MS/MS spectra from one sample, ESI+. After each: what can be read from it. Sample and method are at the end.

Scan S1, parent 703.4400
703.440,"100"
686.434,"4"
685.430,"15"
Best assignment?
C38H64NaO10+; most likely C38H64O10 as [M+Na]+. No structure assigned. Another ion of the same compound would help confirm this. It comes off at 8.5 min.
Peaks:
- m/z 703.440 precursor
- m/z 685.430 C38H62NaO9+ loss of H2O

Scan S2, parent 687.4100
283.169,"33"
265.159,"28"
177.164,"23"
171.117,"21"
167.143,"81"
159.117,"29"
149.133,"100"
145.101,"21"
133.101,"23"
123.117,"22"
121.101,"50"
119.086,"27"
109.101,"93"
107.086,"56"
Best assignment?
The ion is C39H59O10+. Another ion of the same compound would help confirm this. It comes off at 7.9 min.
Peaks:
- m/z 283.169 C19H23O2+
- m/z 265.159 C19H21O+
- m/z 177.164 C13H21+
- m/z 171.117 C13H15+
- m/z 167.143 C11H19O+
- m/z 159.117 C12H15+
- m/z 149.133 C11H17+
- m/z 145.101 C11H13+
- m/z 133.101 C10H13+
- m/z 123.117 C9H15+
- m/z 121.101 C9H13+
- m/z 119.086 C9H11+
- m/z 109.101 C8H13+
- m/z 107.086 C8H11+

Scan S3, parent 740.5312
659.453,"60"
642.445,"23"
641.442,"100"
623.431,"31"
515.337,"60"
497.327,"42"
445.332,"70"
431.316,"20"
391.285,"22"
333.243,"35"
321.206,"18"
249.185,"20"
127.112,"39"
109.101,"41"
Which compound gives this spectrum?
C41H74NO10+; most likely C41H70O10 as [M+NH4]+. No structure assigned. It comes off at 9.7 min.
Peaks:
- m/z 659.453 C39H63O8+ loss of C2H11NO2
- m/z 641.442 C39H61O7+ loss of C2H13NO3
- m/z 623.431 C39H59O6+
- m/z 445.332 C28H45O4+
- m/z 431.316 C27H43O4+
- m/z 391.285 C24H39O4+
- m/z 333.243 C21H33O3+
- m/z 321.206 C19H29O4+
- m/z 249.185 C16H25O2+
- m/z 127.112 C8H15O+
- m/z 109.101 C8H13+

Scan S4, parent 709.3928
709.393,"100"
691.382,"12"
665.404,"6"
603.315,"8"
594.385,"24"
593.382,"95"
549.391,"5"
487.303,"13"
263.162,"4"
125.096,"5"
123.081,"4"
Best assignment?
C39H58NaO10+; most likely C39H58O10 as [M+Na]+. No structure assigned. It comes off at 7.8 min.
Peaks:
- m/z 709.393 precursor
- m/z 691.382 C39H56NaO9+ loss of H2O
- m/z 665.404 C38H58NaO8+ loss of CO2
- m/z 263.162 C14H24NaO3+
- m/z 125.096 C8H13O+
- m/z 123.081 C8H11O+

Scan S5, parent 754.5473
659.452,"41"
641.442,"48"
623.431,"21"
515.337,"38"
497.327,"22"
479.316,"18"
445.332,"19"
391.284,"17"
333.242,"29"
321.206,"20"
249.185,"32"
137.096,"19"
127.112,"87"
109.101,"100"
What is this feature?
C42H76NO10+; most likely C42H72O10 as [M+NH4]+. No structure assigned. It comes off at 8.5 min.
Peaks:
- m/z 659.452 C39H63O8+ loss of C3H13NO2
- m/z 641.442 C39H61O7+
- m/z 623.431 C39H59O6+
- m/z 445.332 C28H45O4+
- m/z 391.284 C24H39O4+
- m/z 333.242 C21H33O3+
- m/z 321.206 C19H29O4+
- m/z 249.185 C16H25O2+
- m/z 137.096 C9H13O+
- m/z 127.112 C8H15O+
- m/z 109.101 C8H13+

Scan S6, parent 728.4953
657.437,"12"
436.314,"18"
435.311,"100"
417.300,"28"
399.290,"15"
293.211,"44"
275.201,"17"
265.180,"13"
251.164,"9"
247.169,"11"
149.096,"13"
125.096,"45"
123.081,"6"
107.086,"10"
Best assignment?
C39H70NO11+; most likely C39H66O11 as [M+NH4]+. No structure assigned. It comes off at 7.9 min.
Peaks:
- m/z 657.437 C39H61O8+ loss of H9NO3
- m/z 435.311 C26H43O5+
- m/z 417.300 C26H41O4+
- m/z 399.290 C26H39O3+
- m/z 293.211 C18H29O3+
- m/z 275.201 C18H27O2+
- m/z 265.180 C16H25O3+
- m/z 251.164 C15H23O3+
- m/z 247.169 C16H23O2+
- m/z 149.096 C10H13O+
- m/z 125.096 C8H13O+
- m/z 123.081 C8H11O+
- m/z 107.086 C8H11+
Structure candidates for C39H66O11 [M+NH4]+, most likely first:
- O-Demethylabierixin, CC(=CC(C)C(=O)O)CCC(O)CC1CC(O)C(C)C2(O1)OC(C)(C1CCC(C)(C3OC(C4OC(O)(CO)C(C)CC4C)CC3C)O1)CC2C 0.16
- CC1CC(C)C(O)(CO)OC1C1CC(C)C(C2(C)CCC(C3(C)CC(C)C4(OC(CC5CCC(C)C(C(C)C(=O)O)O5)CC(O)C4C)O3)O2)O1 (in silico) 0.05
- not listed 0.79

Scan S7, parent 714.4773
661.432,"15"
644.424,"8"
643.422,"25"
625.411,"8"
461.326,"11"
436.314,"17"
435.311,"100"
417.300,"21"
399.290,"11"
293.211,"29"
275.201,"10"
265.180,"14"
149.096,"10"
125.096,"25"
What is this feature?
C38H68NO11+; most likely C38H64O11 as [M+NH4]+. No structure assigned. It comes off at 8.7 min.
Peaks:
- m/z 661.432 C38H61O9+ loss of 2 H2O + NH3
- m/z 643.422 C38H59O8+ loss of H9NO3
- m/z 625.411 C38H57O7+ loss of H11NO4
- m/z 461.326 C28H45O5+
- m/z 435.311 C26H43O5+
- m/z 417.300 C26H41O4+
- m/z 293.211 C18H29O3+
- m/z 275.201 C18H27O2+
- m/z 265.180 C16H25O3+
- m/z 149.096 C10H13O+
- m/z 125.096 C8H13O+

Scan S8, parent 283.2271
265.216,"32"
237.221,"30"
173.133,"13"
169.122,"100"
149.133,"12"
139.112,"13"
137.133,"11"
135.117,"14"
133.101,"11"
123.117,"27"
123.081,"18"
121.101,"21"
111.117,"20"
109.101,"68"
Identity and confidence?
The ion is C17H31O3+. It comes off at 7.4 min.
Peaks:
- m/z 265.216 C17H29O2+ loss of H2O
- m/z 237.221 C16H29O+ loss of CH2O2
- m/z 169.122 C10H17O2+
- m/z 149.133 C11H17+
- m/z 139.112 C9H15O+
- m/z 137.133 C10H17+
- m/z 135.117 C10H15+
- m/z 133.101 C10H13+
- m/z 123.117 C9H15+
- m/z 123.081 C8H11O+
- m/z 121.101 C9H13+
- m/z 111.117 C8H15+
- m/z 109.101 C8H13+

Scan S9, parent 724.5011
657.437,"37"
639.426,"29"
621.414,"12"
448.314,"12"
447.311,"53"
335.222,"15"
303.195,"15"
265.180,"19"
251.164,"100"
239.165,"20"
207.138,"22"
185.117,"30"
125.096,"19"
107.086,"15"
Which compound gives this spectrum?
C40H70NO10+; most likely C40H66O10 as [M+NH4]+. No structure assigned. It comes off at 8.6 min.
Peaks:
- m/z 657.437 C39H61O8+ loss of CH9NO2
- m/z 639.426 C39H59O7+ loss of CH11NO3
- m/z 621.414 C39H57O6+
- m/z 447.311 C27H43O5+
- m/z 335.222 C20H31O4+
- m/z 303.195 C19H27O3+
- m/z 265.180 C16H25O3+
- m/z 251.164 C15H23O3+
- m/z 239.165 C14H23O3+
- m/z 207.138 C13H19O2+
- m/z 185.117 C10H17O3+
- m/z 125.096 C8H13O+
- m/z 107.086 C8H11+
Structure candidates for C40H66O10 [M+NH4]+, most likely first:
- COC1CC(CC2CCC(C)C(C(C)C(=O)O)O2)OC2(OC(C)(C3CCC(C)(C4OC(C5OC(C=O)C(C)CC5C)CC4C)O3)CC2C)C1C 0.07
- COC(=O)C(C)C1OC(CC2CC(OC)C(C)C3(O2)OC(C)(C2CCC(C)(C4OC(C5OC(=O)C(C)CC5C)CC4C)O2)CC3C)CCC1C (in silico) 0.04
- not listed 0.89

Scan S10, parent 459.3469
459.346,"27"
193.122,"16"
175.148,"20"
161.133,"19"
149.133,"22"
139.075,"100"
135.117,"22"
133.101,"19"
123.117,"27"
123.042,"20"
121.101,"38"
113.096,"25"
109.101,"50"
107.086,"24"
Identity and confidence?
The ion is C29H47O4+. It comes off at 8.2 min.
Peaks:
- m/z 459.346 precursor
- m/z 193.122 C12H17O2+
- m/z 175.148 C13H19+
- m/z 161.133 C12H17+
- m/z 149.133 C11H17+
- m/z 139.075 C8H11O2+
- m/z 135.117 C10H15+
- m/z 133.101 C10H13+
- m/z 123.117 C9H15+
- m/z 121.101 C9H13+
- m/z 113.096 C7H13O+
- m/z 109.101 C8H13+
- m/z 107.086 C8H11+

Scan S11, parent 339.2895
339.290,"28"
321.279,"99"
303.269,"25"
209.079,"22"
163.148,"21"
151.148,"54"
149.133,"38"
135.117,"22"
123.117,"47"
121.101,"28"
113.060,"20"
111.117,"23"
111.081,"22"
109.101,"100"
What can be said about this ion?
The ion is C21H39O3+. It comes off at 7.9 min.
Peaks:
- m/z 339.290 precursor
- m/z 321.279 C21H37O2+ loss of H2O
- m/z 303.269 C21H35O+ loss of 2 H2O
- m/z 163.148 C12H19+
- m/z 151.148 C11H19+
- m/z 149.133 C11H17+
- m/z 135.117 C10H15+
- m/z 123.117 C9H15+
- m/z 121.101 C9H13+
- m/z 113.060 C6H9O2+
- m/z 111.117 C8H15+
- m/z 111.081 C7H11O+
- m/z 109.101 C8H13+

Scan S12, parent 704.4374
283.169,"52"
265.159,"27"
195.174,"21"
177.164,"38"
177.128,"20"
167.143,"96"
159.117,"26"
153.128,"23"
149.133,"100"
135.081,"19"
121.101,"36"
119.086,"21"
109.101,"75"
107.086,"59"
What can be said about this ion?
C39H62NO10+; most likely C39H58O10 as [M+NH4]+. No structure assigned. Another ion of the same compound would help confirm this. It comes off at 8.2 min.
Peaks:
- m/z 283.169 C19H23O2+
- m/z 265.159 C19H21O+
- m/z 195.174 C13H23O+
- m/z 177.164 C13H21+
- m/z 177.128 C12H17O+
- m/z 167.143 C11H19O+
- m/z 159.117 C12H15+
- m/z 153.128 C10H17O+
- m/z 149.133 C11H17+
- m/z 135.081 C9H11O+
- m/z 121.101 C9H13+
- m/z 119.086 C9H11+
- m/z 109.101 C8H13+
- m/z 107.086 C8H11+

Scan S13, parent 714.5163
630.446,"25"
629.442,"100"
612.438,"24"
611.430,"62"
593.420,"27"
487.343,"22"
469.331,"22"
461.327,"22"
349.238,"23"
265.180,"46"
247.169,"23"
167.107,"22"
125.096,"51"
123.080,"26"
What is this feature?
C39H72NO10+; most likely C39H68O10 as [M+NH4]+. No structure assigned. It comes off at 8.4 min.
Peaks:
- m/z 629.442 C38H61O7+ loss of CH11NO3
- m/z 612.438 C38H60O6+•
- m/z 611.430 C38H59O6+
- m/z 349.238 C21H33O4+
- m/z 265.180 C16H25O3+
- m/z 247.169 C16H23O2+
- m/z 167.107 C10H15O2+
- m/z 125.096 C8H13O+
- m/z 123.080 C8H11O+

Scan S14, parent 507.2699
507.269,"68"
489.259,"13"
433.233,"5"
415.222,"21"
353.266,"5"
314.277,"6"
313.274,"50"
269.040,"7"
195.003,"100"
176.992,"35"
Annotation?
[M+Na]+ of LPG 16:0, C22H45O9P. It comes off at 7.6 min.
Peaks:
- m/z 507.269 precursor
- m/z 489.259 C22H43NaO8P+ loss of H2O
- m/z 433.233 C19H39NaO7P+ loss of C3H6O2
- m/z 415.222 C19H37NaO6P+ loss of C3H8O3
- m/z 353.266 C19H38NaO4+
- m/z 313.274 C19H37O3+
- m/z 195.003 C3H9NaO6P+
- m/z 176.992 C3H7NaO5P+

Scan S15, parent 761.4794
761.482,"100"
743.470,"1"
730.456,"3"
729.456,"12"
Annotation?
C41H70NaO11+; most likely C41H70O11 as [M+Na]+. No structure assigned. It comes off at 8.9 min.
Peaks:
- m/z 761.482 precursor
- m/z 743.470 C41H68NaO10+ loss of H2O
- m/z 729.456 C40H66NaO10+ loss of CH4O
Structure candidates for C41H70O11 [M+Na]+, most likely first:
- COC1CC(CC2CCC(C)C(C(C)C(=O)O)O2)OC2(OC(C)(C3CCC(C)(C4OC(C5OC(CO)(OC)C(C)CC5C)CC4C)O3)CC2C)C1C 0.06
- COC1CC(CC(O)CCC(C)C=C(C)C(=O)O)OC2(OC(C)(C3CCC(C)(C4OC(C5OC(OC)(OC)C(C)CC5C)CC4C)O3)CC2C)C1C 0.04
- COC(=O)C(C)C1OC(CC2CC(OC)C(C)C3(O2)OC(C)(C2CCC(C)(C4OC(C5OC(O)(CO)C(C)CC5C)CC4C)O2)CC3C)CCC1C (in silico) 0.03
- not listed 0.87

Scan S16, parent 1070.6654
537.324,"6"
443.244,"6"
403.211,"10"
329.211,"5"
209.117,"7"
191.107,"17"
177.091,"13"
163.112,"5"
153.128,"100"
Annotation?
C56H96NO18+; most likely C56H92O18 as [M+NH4]+. No structure assigned. Likely class: Macrolides and analogues. It comes off at 7.8 min.
Peaks:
- m/z 443.244 C26H35O6+
- m/z 403.211 C23H31O6+
- m/z 329.211 C21H29O3+
- m/z 209.117 C12H17O3+
- m/z 191.107 C12H15O2+
- m/z 177.091 C11H13O2+
- m/z 163.112 C11H15O+
- m/z 153.128 C10H17O+
Structure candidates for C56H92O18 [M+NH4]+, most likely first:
- 2,2'-Dimethylelaiophylin, CCC1C(C)OC(O)(C(C)C(O)C(C)C2OC(=O)C(C)=CC=CC(C)C(C(C)C(O)C(C)C3(O)CC(OC4CC(O)C(O)C(C)O4)C(CC)C(C)O3)OC(=O)C(C)=CC=CC2C)CC1OC1CC(O)C(O)C(C)O1 0.29
- 11,11'-O-Dimethylelaiophylin, CCC1C(C)OC(OC)(C(C)C(O)C(C)C2OC(=O)C=CC=CC(C)C(C(C)C(O)C(C)C3(OC)CC(OC4CC(O)C(O)C(C)O4)C(CC)C(C)O3)OC(=O)C=CC=CC2C)CC1OC1CC(O)C(O)C(C)O1 0.25
- CCC1C(C)OC(O)(C(C)C(O)C(C)C2OC(=O)C=CC=CC(C)C(C(C)C(O)C(C)C3(O)CC(OC4CC(OC)C(O)C(C)O4)C(CC)C(C)O3)OC(=O)C=CC=CC2C)CC1OC1CC(OC)C(O)C(C)O1 0.10
- not listed 0.36

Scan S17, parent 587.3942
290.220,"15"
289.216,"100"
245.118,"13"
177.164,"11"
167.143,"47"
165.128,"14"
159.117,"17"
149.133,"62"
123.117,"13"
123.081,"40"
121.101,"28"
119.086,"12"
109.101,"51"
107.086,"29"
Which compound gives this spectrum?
The ion is C35H55O7+. It comes off at 7.5 min.
Peaks:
- m/z 289.216 C19H29O2+
- m/z 245.118 C15H17O3+
- m/z 177.164 C13H21+
- m/z 167.143 C11H19O+
- m/z 165.128 C11H17O+
- m/z 159.117 C12H15+
- m/z 149.133 C11H17+
- m/z 123.117 C9H15+
- m/z 123.081 C8H11O+
- m/z 121.101 C9H13+
- m/z 119.086 C9H11+
- m/z 109.101 C8H13+
- m/z 107.086 C8H11+

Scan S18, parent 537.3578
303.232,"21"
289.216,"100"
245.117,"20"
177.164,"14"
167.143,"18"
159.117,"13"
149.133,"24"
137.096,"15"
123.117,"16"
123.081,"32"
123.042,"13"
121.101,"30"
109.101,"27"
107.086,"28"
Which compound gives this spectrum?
Best ion formula, uncertain: C34H49O5+. It comes off at 7.9 min.
Peaks:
- m/z 303.232 C20H31O2+
- m/z 289.216 C19H29O2+
- m/z 245.117 C15H17O3+
- m/z 177.164 C13H21+
- m/z 167.143 C11H19O+
- m/z 159.117 C12H15+
- m/z 149.133 C11H17+
- m/z 137.096 C9H13O+
- m/z 123.117 C9H15+
- m/z 123.081 C8H11O+
- m/z 121.101 C9H13+
- m/z 109.101 C8H13+
- m/z 107.086 C8H11+

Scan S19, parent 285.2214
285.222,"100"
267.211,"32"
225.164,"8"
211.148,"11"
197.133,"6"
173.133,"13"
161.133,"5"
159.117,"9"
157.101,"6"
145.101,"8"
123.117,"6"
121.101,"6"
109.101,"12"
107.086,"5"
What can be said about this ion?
The ion is C20H29O+. It comes off at 7.8 min.
Peaks:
- m/z 285.222 precursor
- m/z 267.211 C20H27+ loss of H2O
- m/z 225.164 C17H21+ loss of C3H8O
- m/z 211.148 C16H19+ loss of C4H10O
- m/z 197.133 C15H17+ loss of C5H12O
- m/z 173.133 C13H17+
- m/z 161.133 C12H17+
- m/z 159.117 C12H15+
- m/z 157.101 C12H13+
- m/z 145.101 C11H13+
- m/z 123.117 C9H15+
- m/z 121.101 C9H13+
- m/z 109.101 C8H13+
- m/z 107.086 C8H11+

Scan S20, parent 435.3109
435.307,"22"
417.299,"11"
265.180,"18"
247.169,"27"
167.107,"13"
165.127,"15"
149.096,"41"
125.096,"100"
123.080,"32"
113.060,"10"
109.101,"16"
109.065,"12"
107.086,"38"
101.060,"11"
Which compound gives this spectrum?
The ion is C26H43O5+. It comes off at 7.9 min.
Peaks:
- m/z 435.307 precursor
- m/z 417.299 C26H41O4+ loss of H2O
- m/z 265.180 C16H25O3+
- m/z 247.169 C16H23O2+
- m/z 167.107 C10H15O2+
- m/z 165.127 C11H17O+
- m/z 149.096 C10H13O+
- m/z 125.096 C8H13O+
- m/z 123.080 C8H11O+
- m/z 113.060 C6H9O2+
- m/z 109.101 C8H13+
- m/z 109.065 C7H9O+
- m/z 107.086 C8H11+
- m/z 101.060 C5H9O2+

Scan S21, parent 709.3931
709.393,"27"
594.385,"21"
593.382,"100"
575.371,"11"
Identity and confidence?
C39H58NaO10+; most likely C39H58O10 as [M+Na]+. No structure assigned. It comes off at 8.5 min.

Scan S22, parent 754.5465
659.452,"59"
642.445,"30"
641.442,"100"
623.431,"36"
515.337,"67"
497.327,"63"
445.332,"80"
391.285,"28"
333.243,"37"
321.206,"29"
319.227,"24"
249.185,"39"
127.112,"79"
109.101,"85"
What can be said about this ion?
C42H76NO10+; most likely C42H72O10 as [M+NH4]+. No structure assigned. It comes off at 9.4 min.
Peaks:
- m/z 659.452 C39H63O8+ loss of C3H13NO2
- m/z 641.442 C39H61O7+
- m/z 623.431 C39H59O6+
- m/z 445.332 C28H45O4+
- m/z 391.285 C24H39O4+
- m/z 333.243 C21H33O3+
- m/z 321.206 C19H29O4+
- m/z 319.227 C20H31O3+
- m/z 249.185 C16H25O2+
- m/z 127.112 C8H15O+
- m/z 109.101 C8H13+

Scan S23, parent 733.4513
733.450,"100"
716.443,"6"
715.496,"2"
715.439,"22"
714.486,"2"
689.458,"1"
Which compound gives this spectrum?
C39H66NaO11+; most likely C39H66O11 as [M+Na]+. No structure assigned. Another ion of the same compound would help confirm this. It comes off at 8.9 min.
Peaks:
- m/z 733.450 precursor
- m/z 715.439 C39H64NaO10+ loss of H2O
- m/z 689.458 C38H66NaO9+ loss of CO2

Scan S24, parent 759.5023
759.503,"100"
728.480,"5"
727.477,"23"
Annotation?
The ion is C42H72NaO10+. Likely class: Macrolides and analogues. It comes off at 10.0 min.
Peaks:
- m/z 759.503 precursor
- m/z 727.477 C41H68NaO9+ loss of CH4O

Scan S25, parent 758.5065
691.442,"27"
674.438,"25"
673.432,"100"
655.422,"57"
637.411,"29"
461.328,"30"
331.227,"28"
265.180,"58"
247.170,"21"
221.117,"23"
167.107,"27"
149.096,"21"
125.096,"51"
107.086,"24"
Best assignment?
C40H72NO12+; most likely C40H68O12 as [M+NH4]+. No structure assigned. It comes off at 7.8 min.
Peaks:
- m/z 691.442 C39H63O10+ loss of CH9NO2
- m/z 673.432 C39H61O9+ loss of CH11NO3
- m/z 655.422 C39H59O8+
- m/z 461.328 C28H45O5+
- m/z 331.227 C21H31O3+
- m/z 265.180 C16H25O3+
- m/z 247.170 C16H23O2+
- m/z 221.117 C13H17O3+
- m/z 167.107 C10H15O2+
- m/z 149.096 C10H13O+
- m/z 125.096 C8H13O+
- m/z 107.086 C8H11+

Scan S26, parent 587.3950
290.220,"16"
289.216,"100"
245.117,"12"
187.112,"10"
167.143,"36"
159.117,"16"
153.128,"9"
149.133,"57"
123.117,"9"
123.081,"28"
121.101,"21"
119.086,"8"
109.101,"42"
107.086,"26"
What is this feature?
The ion is C35H55O7+. It comes off at 7.9 min.
Peaks:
- m/z 289.216 C19H29O2+
- m/z 245.117 C15H17O3+
- m/z 187.112 C13H15O+
- m/z 167.143 C11H19O+
- m/z 159.117 C12H15+
- m/z 153.128 C10H17O+
- m/z 149.133 C11H17+
- m/z 123.117 C9H15+
- m/z 123.081 C8H11O+
- m/z 121.101 C9H13+
- m/z 119.086 C9H11+
- m/z 109.101 C8H13+
- m/z 107.086 C8H11+

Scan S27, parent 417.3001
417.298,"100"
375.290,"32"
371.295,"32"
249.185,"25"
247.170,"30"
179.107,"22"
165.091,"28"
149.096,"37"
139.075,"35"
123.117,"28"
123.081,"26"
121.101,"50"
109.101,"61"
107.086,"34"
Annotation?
The ion is C26H41O4+. It comes off at 7.9 min.
Peaks:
- m/z 417.298 precursor
- m/z 375.290 C24H39O3+ loss of C2H2O
- m/z 371.295 C25H39O2+ loss of CH2O2
- m/z 249.185 C16H25O2+
- m/z 247.170 C16H23O2+
- m/z 179.107 C11H15O2+
- m/z 165.091 C10H13O2+
- m/z 149.096 C10H13O+
- m/z 139.075 C8H11O2+
- m/z 123.117 C9H15+
- m/z 123.081 C8H11O+
- m/z 121.101 C9H13+
- m/z 109.101 C8H13+
- m/z 107.086 C8H11+

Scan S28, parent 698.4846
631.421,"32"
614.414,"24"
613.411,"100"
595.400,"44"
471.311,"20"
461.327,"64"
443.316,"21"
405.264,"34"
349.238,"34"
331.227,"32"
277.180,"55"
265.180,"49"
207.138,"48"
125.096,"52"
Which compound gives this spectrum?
C38H68NO10+; most likely C38H64O10 as [M+NH4]+. No structure assigned. It comes off at 8.5 min.
Peaks:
- m/z 631.421 C37H59O8+ loss of CH9NO2
- m/z 613.411 C37H57O7+ loss of CH11NO3
- m/z 595.400 C37H55O6+
- m/z 461.327 C28H45O5+
- m/z 405.264 C24H37O5+
- m/z 349.238 C21H33O4+
- m/z 331.227 C21H31O3+
- m/z 277.180 C17H25O3+
- m/z 265.180 C16H25O3+
- m/z 207.138 C13H19O2+
- m/z 125.096 C8H13O+

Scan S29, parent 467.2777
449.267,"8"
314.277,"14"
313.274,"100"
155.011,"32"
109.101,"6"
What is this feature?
The ion is C22H44O8P+. It comes off at 7.6 min.
Peaks:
- m/z 449.267 C22H42O7P+ loss of H2O
- m/z 313.274 C19H37O3+
- m/z 155.011 C3H8O5P+
- m/z 109.101 C8H13+

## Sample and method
Species: Streptomyces sp.
Acquired on: Q Exactive
Time: 14 days
Extract: methanol
Material: culture extract
Medium: ISP-2 agar
Method: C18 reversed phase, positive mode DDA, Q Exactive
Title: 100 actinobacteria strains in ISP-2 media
